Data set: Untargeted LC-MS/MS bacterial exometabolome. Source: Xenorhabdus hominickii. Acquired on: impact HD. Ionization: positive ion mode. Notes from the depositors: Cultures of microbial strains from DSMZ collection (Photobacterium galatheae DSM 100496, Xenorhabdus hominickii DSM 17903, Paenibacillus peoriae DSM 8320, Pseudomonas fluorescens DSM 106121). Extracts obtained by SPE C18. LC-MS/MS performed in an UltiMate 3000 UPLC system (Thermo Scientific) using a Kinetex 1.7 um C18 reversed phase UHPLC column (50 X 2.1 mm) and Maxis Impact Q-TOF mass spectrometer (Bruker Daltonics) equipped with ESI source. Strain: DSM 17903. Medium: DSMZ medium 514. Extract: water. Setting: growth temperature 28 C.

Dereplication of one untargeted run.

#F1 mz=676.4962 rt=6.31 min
vs (>50%): m/z 482.4526	535.4708 [C34H63O4+]
s (15-50%): m/z 244.2068 [C17H26N+]	256.2454	483.4559	500.4616	536.4717
m (4-15%): m/z 109.0572	237.2004	238.2298	239.2342	242.8256	257.2466	280.2471	464.4406	484.4602	501.4671	537.4796
w (<4%): m/z 151.1151	274.2577	337.0911	551.3246
Identity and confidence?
Fragments are those of a phosphatidylethanolamine. Mass fits PE 31:1, C36H70NO8P, as [M+H]+. Sum composition; the individual chains are not resolved.

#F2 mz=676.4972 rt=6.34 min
vs (>50%): m/z 482.4539 [C30H60NO3+]	535.4671
s (15-50%): m/z 483.4565	536.4729
m (4-15%): m/z 81.0220	83.0381	95.0391	97.0582	109.0585	225.1988	238.2357	244.2072 [C17H26N+]	256.2419	280.2473	365.1278	484.4622	500.4638 [C30H62NO4+]	501.4765	523.4719 [C33H63O4+]	537.4829	551.3284
w (<4%): m/z 257.2458
Best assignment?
[M+H]+ of PE 31:1, C36H70NO8P (rule-based lipid annotation).

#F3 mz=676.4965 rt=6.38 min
vs (>50%): m/z 535.4681 [C34H63O4+]
s (15-50%): m/z 482.4496	536.4731
m (4-15%): m/z 95.0403	184.8599	225.2004	237.2015	238.2285	242.8233	337.0971	365.1244	483.4597 [C34H59O+]	495.2574	500.4652 [C30H62NO4+]	523.4719 [C33H63O4+]	537.4866 [C34H65O4+]	551.3176
w (<4%): m/z 123.0815	256.2491	266.8802	346.7677	663.4576
Which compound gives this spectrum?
Level 3: PE 31:1 | C36H70NO8P | [M+H]+.

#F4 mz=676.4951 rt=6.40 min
vs (>50%): m/z 535.4705 [C34H63O4+]
s (15-50%): m/z 482.4500	536.4717
m (4-15%): m/z 95.0426	137.0972 [C9H13O+]	219.1871	225.1962	228.9588	237.1998	238.2283	244.2041 [C17H26N+]	280.2448	311.2471	337.0884	346.7713	483.4537	495.2677	500.4599	537.4750	551.3198	607.3878
w (<4%): m/z 365.1273
Identity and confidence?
[M+H]+ of PE 31:1, C36H70NO8P (rule-based lipid annotation).

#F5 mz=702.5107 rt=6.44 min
vs (>50%): m/z 508.4683	561.4857 [C36H65O4+]
s (15-50%): m/z 509.4720	536.4713	562.4905
m (4-15%): m/z 121.0634 [C8H9O+]	135.0809 [C9H11O+]	163.9773	184.8602	237.1978	264.2506	282.2603	284.2833	311.2440	325.2567	490.4648 [C32H60NO2+]	526.4780	527.4839 [C36H63O2+]	558.4576	563.4965	699.4791	700.4878
Which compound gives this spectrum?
Level 3: PE 33:2 | C38H72NO8P | [M+H]+.
